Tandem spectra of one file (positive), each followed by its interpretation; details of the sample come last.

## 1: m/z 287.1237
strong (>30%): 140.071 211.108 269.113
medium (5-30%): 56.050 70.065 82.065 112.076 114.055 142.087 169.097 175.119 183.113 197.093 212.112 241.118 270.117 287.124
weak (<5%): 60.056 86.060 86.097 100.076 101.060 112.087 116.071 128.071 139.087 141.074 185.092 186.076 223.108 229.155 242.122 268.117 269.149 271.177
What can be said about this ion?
Ion C12H19N2O6+, likely [M+H]+ of C12H18N2O6; structure open. tR 24 s.
Peaks:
56.050 C3H6N+
70.065 C4H8N+
82.065 C5H8N+
112.076 C6H10NO+
114.055 C5H8NO2+
116.071 C5H10NO2+
140.071 C7H10NO2+
142.087 C7H12NO2+
169.097 C8H13N2O2+
183.113 C9H15N2O2+
197.093 C9H13N2O3+
211.108 C10H15N2O3+
241.118 C11H17N2O4+
269.113 C12H17N2O5+
287.124 precursor

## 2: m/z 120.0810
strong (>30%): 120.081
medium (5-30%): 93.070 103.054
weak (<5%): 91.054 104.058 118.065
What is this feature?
The ion is C8H10N+. tR 32 s.
Peaks:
91.054 C7H7+
93.070 C7H9+
103.054 C8H7+
120.081 precursor

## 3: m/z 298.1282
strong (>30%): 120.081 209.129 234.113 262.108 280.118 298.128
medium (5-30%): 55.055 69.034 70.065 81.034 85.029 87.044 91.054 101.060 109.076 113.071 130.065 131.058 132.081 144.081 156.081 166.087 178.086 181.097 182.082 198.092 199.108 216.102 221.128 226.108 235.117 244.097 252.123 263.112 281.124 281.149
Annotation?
Ion C14H20NO6+, likely [M+H]+ of C14H19NO6; structure open. Class: Carboxylic acids and derivatives. tR 35 s.
Peaks:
55.055 C4H7+
69.034 C4H5O+
70.065 C4H8N+
81.034 C5H5O+
85.029 C4H5O2+
87.044 C4H7O2+
91.054 C7H7+
101.060 C5H9O2+
120.081 C8H10N+
130.065 C9H8N+
132.081 C9H10N+
144.081 C10H10N+
156.081 C11H10N+
166.087 C9H12NO2+
178.086 C10H12NO2+
182.082 C9H12NO3+
198.092 C13H12NO+
216.102 C13H14NO2+
226.108 C11H16NO4+
234.113 C13H16NO3+
244.097 C14H14NO3+
252.123 C13H18NO4+
262.108 C14H16NO4+
280.118 C14H18NO5+
298.128 precursor
Structure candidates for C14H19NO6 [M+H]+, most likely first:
O=C(O)C(Cc1ccccc1)NCC1(O)OCC(O)C1O, p=24%
O=C(O)C(Cc1ccccc1)NCC(=O)C(O)C(O)CO, p=19%
something else, p=57%

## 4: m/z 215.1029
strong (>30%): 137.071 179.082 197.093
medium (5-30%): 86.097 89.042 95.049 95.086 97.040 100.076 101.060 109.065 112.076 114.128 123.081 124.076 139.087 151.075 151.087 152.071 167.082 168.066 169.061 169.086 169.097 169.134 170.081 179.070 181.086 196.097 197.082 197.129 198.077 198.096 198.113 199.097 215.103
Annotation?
Ion C9H15N2O4+, likely [M+H]+ of C9H14N2O4; structure open. tR 45 s.
Peaks:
86.097 C5H12N+
95.049 C6H7O+
95.086 C7H11+
97.040 C4H5N2O+
100.076 C5H10NO+
101.060 C5H9O2+
109.065 C7H9O+
112.076 C6H10NO+
123.081 C8H11O+
124.076 C7H10NO+
137.071 C7H9N2O+
139.087 C7H11N2O+
151.087 C8H11N2O+
152.071 C8H10NO2+
167.082 C8H11N2O2+
168.066 C8H10NO3+
169.061 C7H9N2O3+
169.097 C8H13N2O2+
170.081 C8H12NO3+
179.082 C9H11N2O2+
197.093 C9H13N2O3+
198.077 C9H12NO4+
215.103 precursor
Structure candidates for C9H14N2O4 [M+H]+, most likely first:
O=C(O)CCCC1OCC2NC(=O)NC21 (in silico), p=10%
something else, p=90%

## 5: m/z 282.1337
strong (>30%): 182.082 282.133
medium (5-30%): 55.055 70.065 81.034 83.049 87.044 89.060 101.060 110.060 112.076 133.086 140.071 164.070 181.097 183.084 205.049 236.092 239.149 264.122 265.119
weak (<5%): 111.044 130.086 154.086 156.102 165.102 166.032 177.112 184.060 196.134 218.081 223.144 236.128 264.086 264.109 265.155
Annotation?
Ion C14H20NO5+, likely [M+H]+ of C14H19NO5; structure open. tR 60 s.
Peaks:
55.055 C4H7+
70.065 C4H8N+
81.034 C5H5O+
83.049 C5H7O+
87.044 C4H7O2+
89.060 C4H9O2+
101.060 C5H9O2+
110.060 C6H8NO+
111.044 C6H7O2+
112.076 C6H10NO+
130.086 C6H12NO2+
133.086 C6H13O3+
140.071 C7H10NO2+
154.086 C8H12NO2+
156.102 C8H14NO2+
164.070 C9H10NO2+
177.112 C8H17O4+
182.082 C9H12NO3+
184.060 C8H10NO4+
196.134 C11H18NO2+
205.049 C11H9O4+
218.081 C12H12NO3+
236.092 C12H14NO4+
236.128 C13H18NO3+
282.133 precursor

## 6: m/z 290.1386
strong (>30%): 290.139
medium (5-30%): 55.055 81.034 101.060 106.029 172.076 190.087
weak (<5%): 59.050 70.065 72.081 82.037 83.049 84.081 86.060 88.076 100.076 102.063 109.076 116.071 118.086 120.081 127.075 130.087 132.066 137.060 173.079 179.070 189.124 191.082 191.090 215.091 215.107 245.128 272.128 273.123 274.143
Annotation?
The ion is C16H20NO4+. tR 58 s.
Peaks:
55.055 C4H7+
59.050 C3H7O+
70.065 C4H8N+
72.081 C4H10N+
81.034 C5H5O+
83.049 C5H7O+
86.060 C4H8NO+
100.076 C5H10NO+
101.060 C5H9O2+
106.029 C6H4NO+
118.086 C5H12NO2+
130.087 C6H12NO2+
137.060 C8H9O2+
172.076 C11H10NO+
179.070 C10H11O3+
190.087 C11H12NO2+
290.139 precursor

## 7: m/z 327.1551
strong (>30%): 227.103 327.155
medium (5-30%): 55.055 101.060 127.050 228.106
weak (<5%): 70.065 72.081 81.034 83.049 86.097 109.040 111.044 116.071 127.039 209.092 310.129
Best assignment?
Ion formula probably C15H23N2O6+. tR 48 s.
Peaks:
55.055 C4H7+
70.065 C4H8N+
101.060 C5H9O2+
127.050 C5H7N2O2+
227.103 C10H15N2O4+
327.155 precursor

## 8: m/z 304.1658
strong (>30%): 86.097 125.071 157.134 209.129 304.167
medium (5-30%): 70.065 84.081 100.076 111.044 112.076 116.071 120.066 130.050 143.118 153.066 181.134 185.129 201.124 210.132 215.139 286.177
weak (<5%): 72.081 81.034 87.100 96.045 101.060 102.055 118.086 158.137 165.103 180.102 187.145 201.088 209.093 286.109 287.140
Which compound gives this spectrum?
Ion formula probably C16H22N3O3+. tR 34 s.
Peaks:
70.065 C4H8N+
72.081 C4H10N+
81.034 C5H5O+
84.081 C5H10N+
86.097 C5H12N+
100.076 C5H10NO+
101.060 C5H9O2+
111.044 C6H7O2+
112.076 C6H10NO+
116.071 C5H10NO2+
118.086 C5H12NO2+
120.066 C4H10NO3+
125.071 C6H9N2O+
130.050 C5H8NO3+
143.118 C7H15N2O+
153.066 C7H9N2O2+
157.134 C8H17N2O+
180.102 C10H14NO2+
181.134 C10H17N2O+
185.129 C9H17N2O2+
201.124 C9H17N2O3+
209.093 C10H13N2O3+
209.129 C11H17N2O2+
215.139 C10H19N2O3+
287.140 C16H19N2O3+
304.167 precursor

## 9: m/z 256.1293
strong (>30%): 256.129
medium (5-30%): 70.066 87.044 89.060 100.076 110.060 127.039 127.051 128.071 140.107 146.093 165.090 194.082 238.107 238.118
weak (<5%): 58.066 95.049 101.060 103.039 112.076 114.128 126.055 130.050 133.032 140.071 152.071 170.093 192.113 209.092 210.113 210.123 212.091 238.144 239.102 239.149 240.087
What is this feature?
The ion is C11H18N3O4+. tR 46 s.
Peaks:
58.066 C3H8N+
70.066 C4H8N+
87.044 C4H7O2+
89.060 C4H9O2+
95.049 C6H7O+
100.076 C5H10NO+
101.060 C5H9O2+
103.039 C4H7O3+
110.060 C6H8NO+
112.076 C6H10NO+
114.128 C7H16N+
126.055 C6H8NO2+
127.039 C6H7O3+
127.051 C5H7N2O2+
128.071 C6H10NO2+
130.050 C5H8NO3+
140.071 C7H10NO2+
140.107 C8H14NO+
146.093 C5H12N3O2+
152.071 C8H10NO2+
165.090 C8H11N3O+•
170.093 C7H12N3O2+
192.113 C10H14N3O+
194.082 C10H12NO3+
209.092 C10H13N2O3+
212.091 C10H14NO4+
238.118 C11H16N3O3+
239.102 C11H15N2O4+
256.129 precursor

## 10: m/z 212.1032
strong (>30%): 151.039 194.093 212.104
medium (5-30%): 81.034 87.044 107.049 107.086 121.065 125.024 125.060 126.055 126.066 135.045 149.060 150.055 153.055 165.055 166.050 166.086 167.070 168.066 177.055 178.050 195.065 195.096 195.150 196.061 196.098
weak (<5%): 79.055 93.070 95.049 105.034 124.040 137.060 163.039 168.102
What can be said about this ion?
Ion C9H14N3O3+, likely [M+H]+ of C9H13N3O3; structure open. tR 63 s.
Peaks:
79.055 C6H7+
81.034 C5H5O+
87.044 C4H7O2+
93.070 C7H9+
95.049 C6H7O+
105.034 C7H5O+
107.049 C7H7O+
107.086 C8H11+
121.065 C8H9O+
124.040 C6H6NO2+
125.024 C6H5O3+
125.060 C7H9O2+
126.055 C6H8NO2+
126.066 C5H8N3O+
135.045 C8H7O2+
137.060 C8H9O2+
150.055 C8H8NO2+
151.039 C8H7O3+
153.055 C8H9O3+
166.050 C8H8NO3+
168.066 C8H10NO3+
194.093 C9H12N3O2+
212.104 precursor

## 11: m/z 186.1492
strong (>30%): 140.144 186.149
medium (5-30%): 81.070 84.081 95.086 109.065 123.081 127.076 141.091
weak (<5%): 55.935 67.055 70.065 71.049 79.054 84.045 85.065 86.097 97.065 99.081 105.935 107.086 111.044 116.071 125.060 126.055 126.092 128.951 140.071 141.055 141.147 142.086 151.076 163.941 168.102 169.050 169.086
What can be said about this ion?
Ion C10H20NO2+, likely [M+H]+ of C10H19NO2; structure open. tR 53 s.
Peaks:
70.065 C4H8N+
81.070 C6H9+
84.081 C5H10N+
95.086 C7H11+
97.065 C6H9O+
99.081 C6H11O+
109.065 C7H9O+
123.081 C8H11O+
126.092 C7H12NO+
127.076 C7H11O2+
140.144 C9H18N+
141.091 C8H13O2+
186.149 precursor

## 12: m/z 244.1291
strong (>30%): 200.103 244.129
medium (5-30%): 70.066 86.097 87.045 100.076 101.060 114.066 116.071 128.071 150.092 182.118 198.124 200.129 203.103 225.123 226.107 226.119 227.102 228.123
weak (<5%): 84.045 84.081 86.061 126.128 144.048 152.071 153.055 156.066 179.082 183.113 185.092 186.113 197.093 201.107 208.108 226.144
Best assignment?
Ion C10H18N3O4+, likely [M+H]+ of C10H17N3O4; structure open. tR 25 s.
Peaks:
70.066 C4H8N+
84.045 C4H6NO+
84.081 C5H10N+
86.061 C4H8NO+
86.097 C5H12N+
87.045 C4H7O2+
100.076 C5H10NO+
101.060 C5H9O2+
114.066 C4H8N3O+
116.071 C5H10NO2+
126.128 C8H16N+
128.071 C6H10NO2+
150.092 C9H12NO+
152.071 C8H10NO2+
153.055 C8H9O3+
156.066 C7H10NO3+
179.082 C9H11N2O2+
183.113 C9H15N2O2+
185.092 C8H13N2O3+
186.113 C9H16NO3+
197.093 C9H13N2O3+
198.124 C9H16N3O2+
200.103 C8H14N3O3+
203.103 C8H15N2O4+
208.108 C10H14N3O2+
226.119 C10H16N3O3+
227.102 C10H15N2O4+
244.129 precursor

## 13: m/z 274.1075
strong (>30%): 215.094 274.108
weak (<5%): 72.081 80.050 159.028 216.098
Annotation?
C15H16NO4+ fits the precursor and fragments; [M+H]+ of C15H15NO4. Structure not assigned. tR 23 s.
Peaks:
80.050 C5H6N+
215.094 C13H13NO2+•
274.108 precursor

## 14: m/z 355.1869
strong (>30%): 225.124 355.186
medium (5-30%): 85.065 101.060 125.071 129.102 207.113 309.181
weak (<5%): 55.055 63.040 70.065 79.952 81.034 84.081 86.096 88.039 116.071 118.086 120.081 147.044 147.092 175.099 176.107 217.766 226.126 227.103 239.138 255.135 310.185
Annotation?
Ion formula probably C17H27N2O6+. tR 62 s.
Peaks:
55.055 C4H7+
70.065 C4H8N+
81.034 C5H5O+
84.081 C5H10N+
85.065 C5H9O+
86.096 C5H12N+
88.039 C3H6NO2+
101.060 C5H9O2+
116.071 C5H10NO2+
118.086 C5H12NO2+
120.081 C8H10N+
125.071 C6H9N2O+
129.102 C6H13N2O+
147.044 C9H7O2+
147.092 C9H11N2+
176.107 C11H14NO+
207.113 C11H15N2O2+
225.124 C11H17N2O3+
227.103 C10H15N2O4+
255.135 C12H19N2O4+
309.181 C16H25N2O4+
355.186 precursor
Structure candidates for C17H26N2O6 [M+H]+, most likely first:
CC(C)(CO)C(O)C(=O)NCCC(=O)NCCc1ccc(O)c(O)c1, p=7%
CC(C)CC1C(=O)N2CCCC2C2(O)OC(C(=O)O)(C(C)C)C(=O)N12, p=3%
something else, p=90%

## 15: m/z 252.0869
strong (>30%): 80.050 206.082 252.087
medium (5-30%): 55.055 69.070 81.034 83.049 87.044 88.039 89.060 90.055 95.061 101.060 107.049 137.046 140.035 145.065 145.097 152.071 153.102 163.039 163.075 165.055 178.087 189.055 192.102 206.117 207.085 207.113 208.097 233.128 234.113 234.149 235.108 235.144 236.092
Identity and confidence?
Ion C12H14NO5+, likely [M+H]+ of C12H13NO5; structure open. tR 52 s.
Peaks:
55.055 C4H7+
69.070 C5H9+
80.050 C5H6N+
81.034 C5H5O+
83.049 C5H7O+
87.044 C4H7O2+
88.039 C3H6NO2+
89.060 C4H9O2+
90.055 C3H8NO2+
101.060 C5H9O2+
107.049 C7H7O+
140.035 C6H6NO3+
145.065 C10H9O+
152.071 C8H10NO2+
163.039 C9H7O3+
163.075 C10H11O2+
165.055 C9H9O3+
178.087 C10H12NO2+
189.055 C11H9O3+
206.082 C11H12NO3+
208.097 C11H14NO3+
252.087 precursor

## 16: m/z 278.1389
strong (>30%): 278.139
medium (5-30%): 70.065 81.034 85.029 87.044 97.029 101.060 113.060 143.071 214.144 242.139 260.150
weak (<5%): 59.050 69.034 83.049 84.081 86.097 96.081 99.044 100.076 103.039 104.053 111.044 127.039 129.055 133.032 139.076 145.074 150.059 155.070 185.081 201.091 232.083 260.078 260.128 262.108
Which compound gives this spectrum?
Ion C15H20NO4+, likely [M+H]+ of C15H19NO4; structure open. tR 32 s.
Peaks:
59.050 C3H7O+
69.034 C4H5O+
70.065 C4H8N+
81.034 C5H5O+
83.049 C5H7O+
84.081 C5H10N+
85.029 C4H5O2+
86.097 C5H12N+
87.044 C4H7O2+
96.081 C6H10N+
97.029 C5H5O2+
99.044 C5H7O2+
100.076 C5H10NO+
101.060 C5H9O2+
103.039 C4H7O3+
111.044 C6H7O2+
113.060 C6H9O2+
127.039 C6H7O3+
129.055 C6H9O3+
139.076 C8H11O2+
143.071 C7H11O3+
155.070 C8H11O3+
185.081 C9H13O4+
201.091 C13H13O2+
260.128 C15H18NO3+
262.108 C14H16NO4+
278.139 precursor

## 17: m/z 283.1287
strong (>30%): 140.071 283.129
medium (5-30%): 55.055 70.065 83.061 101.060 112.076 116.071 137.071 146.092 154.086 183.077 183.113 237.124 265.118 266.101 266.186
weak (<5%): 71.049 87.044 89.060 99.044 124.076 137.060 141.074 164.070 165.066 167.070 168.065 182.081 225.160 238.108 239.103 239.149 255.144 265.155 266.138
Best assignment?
Ion C13H19N2O5+, likely [M+H]+ of C13H18N2O5; structure open. tR 53 s.
Peaks:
55.055 C4H7+
70.065 C4H8N+
71.049 C4H7O+
83.061 C4H7N2+
87.044 C4H7O2+
89.060 C4H9O2+
99.044 C5H7O2+
101.060 C5H9O2+
112.076 C6H10NO+
116.071 C5H10NO2+
124.076 C7H10NO+
137.060 C8H9O2+
137.071 C7H9N2O+
140.071 C7H10NO2+
154.086 C8H12NO2+
164.070 C9H10NO2+
165.066 C8H9N2O2+
167.070 C9H11O3+
168.065 C8H10NO3+
182.081 C9H12NO3+
183.077 C8H11N2O3+
183.113 C9H15N2O2+
237.124 C12H17N2O3+
238.108 C12H16NO4+
239.103 C11H15N2O4+
265.118 C13H17N2O4+
283.129 precursor

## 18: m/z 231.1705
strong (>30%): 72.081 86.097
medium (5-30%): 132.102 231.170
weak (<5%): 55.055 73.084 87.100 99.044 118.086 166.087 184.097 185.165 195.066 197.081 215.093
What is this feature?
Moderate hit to ValylIsoleucine, CCC(C)C(NC(=O)C(N)C(C)C)C(=O)O; C11H22N2O3 as [M+H]+. The formula is firmer than the structure. Compound class: Carboxylic acids and derivatives. tR 57 s.
Peaks:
55.055 C4H7+
72.081 C4H10N+
86.097 C5H12N+
132.102 C6H14NO2+
185.165 C10H21N2O+
231.170 precursor

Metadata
Species: Homo sapiens
Mass spectrometer: Q Exactive
Study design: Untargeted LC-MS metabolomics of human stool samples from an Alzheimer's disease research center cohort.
Material: stool
Project: U19 Stanford ADRC Samples
